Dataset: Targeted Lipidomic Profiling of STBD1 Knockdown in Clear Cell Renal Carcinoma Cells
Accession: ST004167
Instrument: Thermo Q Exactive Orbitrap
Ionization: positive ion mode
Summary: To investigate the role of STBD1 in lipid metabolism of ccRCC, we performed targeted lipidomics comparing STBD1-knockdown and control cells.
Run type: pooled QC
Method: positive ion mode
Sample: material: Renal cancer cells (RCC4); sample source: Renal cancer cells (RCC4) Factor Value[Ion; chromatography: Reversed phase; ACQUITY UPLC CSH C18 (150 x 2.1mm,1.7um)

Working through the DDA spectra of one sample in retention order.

{"spectrumId": 1, "charge": "1+", "ce": 25, "parentMz": 780.7077, "rtSeconds": 941, "mz_array": [95.0862, 97.1016, 121.1019, 481.4236, 495.4408, 507.4431, 509.4556, 521.4575, 535.4731, 563.5001], "intensity_array": [46, 24, 22, 21, 42, 50, 100, 66, 97, 26], "ann": ["C7H11+", "C7H13+", "C9H13+", "", "", "C32H59O4+", "", "C33H61O4+", "C34H63O4+", ""]}
Assignment: Lipid: TG 45:1 (C48H90O6, [M+NH4]+).

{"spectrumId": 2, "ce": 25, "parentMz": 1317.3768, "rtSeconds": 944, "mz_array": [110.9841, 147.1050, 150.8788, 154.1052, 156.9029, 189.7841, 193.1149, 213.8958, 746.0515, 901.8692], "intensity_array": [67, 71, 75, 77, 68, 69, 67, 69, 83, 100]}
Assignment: No annotation.

{"spectrumId": 3, "charge": "1+", "ce": 25, "parentMz": 806.7215, "rtSeconds": 945, "mz_array": [81.0705, 95.0860, 135.1169, 507.4418, 521.4547, 535.4722, 547.4698, 549.4868, 561.4863, 563.5045], "intensity_array": [29, 23, 19, 47, 35, 100, 27, 26, 31, 23], "ann": ["C6H9+", "C7H11+", "C10H15+", "C32H59O4+", "", "", "", "", "", "C36H67O4+"]}
Assignment: Lipid: TG 47:2 (C50H92O6, [M+NH4]+).

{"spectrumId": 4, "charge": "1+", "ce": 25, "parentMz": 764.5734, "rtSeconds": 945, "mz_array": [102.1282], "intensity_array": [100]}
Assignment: Unassigned.

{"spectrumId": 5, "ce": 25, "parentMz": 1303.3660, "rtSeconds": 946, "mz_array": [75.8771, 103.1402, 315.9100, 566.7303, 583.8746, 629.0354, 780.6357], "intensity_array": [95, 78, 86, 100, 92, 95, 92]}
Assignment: No annotation.

{"spectrumId": 6, "charge": "1+", "ce": 25, "parentMz": 972.8004, "rtSeconds": 948, "mz_array": [81.0705, 91.0551, 93.0705, 95.0862, 105.0703, 121.1015, 131.0858, 133.1013, 625.5207, 651.5331], "intensity_array": [59, 50, 56, 69, 43, 44, 51, 43, 100, 54], "ann": ["C6H9+", "C7H7+", "C7H9+", "C7H11+", "C8H9+", "C9H13+", "C10H11+", "C10H13+", "C41H69O4+", ""]}
Assignment: triacylglycerol; TG 60:10; C63H102O6; [M+NH4]+.

{"spectrumId": 7, "charge": "1+", "ce": 25, "parentMz": 601.5194, "rtSeconds": 950, "mz_array": [81.0706, 83.0862, 95.0861, 97.1018, 109.1017, 121.1016, 123.1172, 135.1171, 265.2523, 601.5192], "intensity_array": [39, 17, 44, 15, 23, 15, 14, 13, 11, 100], "ann": ["C6H9+", "C6H11+", "C7H11+", "C7H13+", "C8H13+", "C9H13+", "C9H15+", "C10H15+", "", "C39H69O4+ (precursor)"]}
Assignment: The ion is C39H69O4+. Class: Glycerolipids. Confidence 1.00.

{"spectrumId": 8, "charge": "1+", "ce": 25, "parentMz": 820.7392, "rtSeconds": 954, "mz_array": [81.0706, 83.0862, 95.0861, 97.1019, 109.1016, 265.2527, 521.4570, 549.4880, 575.5038, 603.5348], "intensity_array": [16, 15, 22, 12, 17, 11, 100, 71, 46, 17], "ann": ["C6H9+", "C6H11+", "C7H11+", "C7H13+", "C8H13+", "", "C33H61O4+", "", "", ""]}
Assignment: Lipid: TG 48:2 (C51H94O6, [M+NH4]+). Sum composition; the individual chains are not resolved.

{"spectrumId": 9, "charge": "1+", "ce": 25, "parentMz": 495.4408, "rtSeconds": 956, "mz_array": [81.0704, 83.0863, 85.1017, 95.0861, 97.1013, 109.1017, 123.1170, 137.1326, 211.2057, 495.4413], "intensity_array": [18, 18, 27, 52, 12, 32, 15, 10, 15, 100], "ann": ["C6H9+", "C6H11+", "C6H13+", "C7H11+", "C7H13+", "C8H13+", "C9H15+", "C10H17+", "C14H27O+", "C31H59O4+ (precursor)"]}
Assignment: Tentative composition C31H59O4+. Confidence 0.80.

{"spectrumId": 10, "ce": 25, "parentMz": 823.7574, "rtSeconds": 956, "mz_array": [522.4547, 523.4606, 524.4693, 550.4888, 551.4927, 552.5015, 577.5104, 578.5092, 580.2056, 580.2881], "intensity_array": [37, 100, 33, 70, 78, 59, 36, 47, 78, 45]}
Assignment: Unknown.

{"spectrumId": 11, "charge": "1+", "ce": 25, "parentMz": 846.7543, "rtSeconds": 960, "mz_array": [81.0707, 83.0863, 95.0861, 109.1016, 121.1014, 547.4724, 549.4882, 573.4882, 575.5036, 601.5192], "intensity_array": [32, 23, 40, 25, 23, 92, 95, 40, 100, 55], "ann": ["C6H9+", "C6H11+", "C7H11+", "C8H13+", "C9H13+", "", "", "", "", ""]}
Assignment: triacylglycerol; TG 50:3; C53H96O6; [M+NH4]+.

{"spectrumId": 12, "charge": "1+", "ce": 25, "parentMz": 782.7237, "rtSeconds": 962, "mz_array": [81.0707, 85.1019, 95.0861, 109.1016, 123.1171, 495.4408, 509.4573, 523.4725, 537.4886, 551.5049], "intensity_array": [18, 16, 25, 20, 14, 18, 100, 86, 76, 16], "ann": ["C6H9+", "C6H13+", "C7H11+", "C8H13+", "C9H15+", "", "C32H61O4+", "", "C34H65O4+", "C35H67O4+"]}
Assignment: triacylglycerol; TG 45:0; C48H92O6; [M+NH4]+.

{"spectrumId": 13, "charge": "1+", "ce": 25, "parentMz": 1000.8329, "rtSeconds": 967, "mz_array": [81.0708, 91.0547, 93.0705, 95.0862, 119.0859, 131.0862, 203.1796, 625.5178, 653.5492, 679.5619], "intensity_array": [75, 70, 60, 100, 57, 74, 60, 68, 68, 87], "ann": ["C6H9+", "C7H7+", "C7H9+", "C7H11+", "C9H11+", "C10H11+", "C15H23+", "", "", ""]}
Assignment: Tentative composition C65H110NO6+.

{"spectrumId": 14, "charge": "1+", "ce": 25, "parentMz": 860.7701, "rtSeconds": 968, "mz_array": [81.0705, 83.0863, 95.0860, 109.1016, 121.1015, 135.1170, 561.4882, 563.5043, 575.5039, 589.5187], "intensity_array": [23, 17, 30, 19, 19, 23, 100, 29, 75, 68], "ann": ["C6H9+", "C6H11+", "C7H11+", "C8H13+", "C9H13+", "C10H15+", "", "C36H67O4+", "", ""]}
Assignment: [M+NH4]+ of TG 51:3, C54H98O6 (rule-based lipid annotation).

{"spectrumId": 15, "charge": "1+", "ce": 25, "parentMz": 886.7855, "rtSeconds": 972, "mz_array": [81.0706, 83.0864, 95.0861, 97.1018, 109.1018, 121.1016, 563.5023, 587.5042, 589.5195, 601.5192], "intensity_array": [45, 28, 60, 22, 30, 28, 24, 100, 74, 66], "ann": ["C6H9+", "C6H11+", "C7H11+", "C7H13+", "C8H13+", "C9H13+", "", "C38H67O4+", "", ""]}
Assignment: [M+NH4]+ of TG 53:4, C56H100O6 (rule-based lipid annotation).

{"spectrumId": 16, "charge": "1+", "ce": 25, "parentMz": 924.8013, "rtSeconds": 973, "mz_array": [81.0695, 83.0851, 95.0849, 109.1016, 121.1015, 339.2896, 577.5194, 603.5352, 625.5197, 651.5350], "intensity_array": [41, 28, 53, 32, 25, 26, 100, 28, 71, 52], "ann": ["C6H9+", "C6H11+", "", "C8H13+", "C9H13+", "", "", "", "C41H69O4+", ""]}
Assignment: Lipid: TG 56:6 (C59H102O6, [M+NH4]+). Sum composition; the individual chains are not resolved.

{"spectrumId": 17, "charge": "1+", "ce": 25, "parentMz": 976.8327, "rtSeconds": 973, "mz_array": [81.0706, 83.0861, 93.0704, 95.0860, 109.1016, 121.1013, 135.1170, 601.5198, 677.5518, 679.5677], "intensity_array": [79, 35, 34, 82, 51, 41, 32, 100, 57, 50], "ann": ["C6H9+", "C6H11+", "C7H9+", "C7H11+", "C8H13+", "C9H13+", "C10H15+", "C39H69O4+", "C45H73O4+", "C45H75O4+"]}
Assignment: [M+NH4]+ of TG 60:8, C63H106O6 (rule-based lipid annotation).

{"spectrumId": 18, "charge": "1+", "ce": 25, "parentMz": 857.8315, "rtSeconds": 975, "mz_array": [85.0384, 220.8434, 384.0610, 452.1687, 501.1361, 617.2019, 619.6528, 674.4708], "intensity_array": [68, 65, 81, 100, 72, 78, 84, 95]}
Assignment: Not annotated.

{"spectrumId": 19, "charge": "1+", "ce": 25, "parentMz": 523.4720, "rtSeconds": 975, "mz_array": [81.0706, 83.0863, 85.1019, 95.0861, 97.1017, 109.1016, 111.1172, 123.1171, 225.2213, 523.4725], "intensity_array": [23, 17, 27, 40, 10, 24, 8, 12, 23, 100], "ann": ["C6H9+", "C6H11+", "C6H13+", "C7H11+", "C7H13+", "C8H13+", "C8H15+", "C9H15+", "C15H29O+", "C33H63O4+ (precursor)"]}
Assignment: Tentative composition C33H63O4+. Confidence 0.66.

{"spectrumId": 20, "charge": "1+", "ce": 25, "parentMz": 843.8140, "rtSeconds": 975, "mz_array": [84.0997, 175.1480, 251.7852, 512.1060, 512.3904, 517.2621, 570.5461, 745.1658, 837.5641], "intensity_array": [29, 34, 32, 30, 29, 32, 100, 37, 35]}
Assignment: Not annotated.
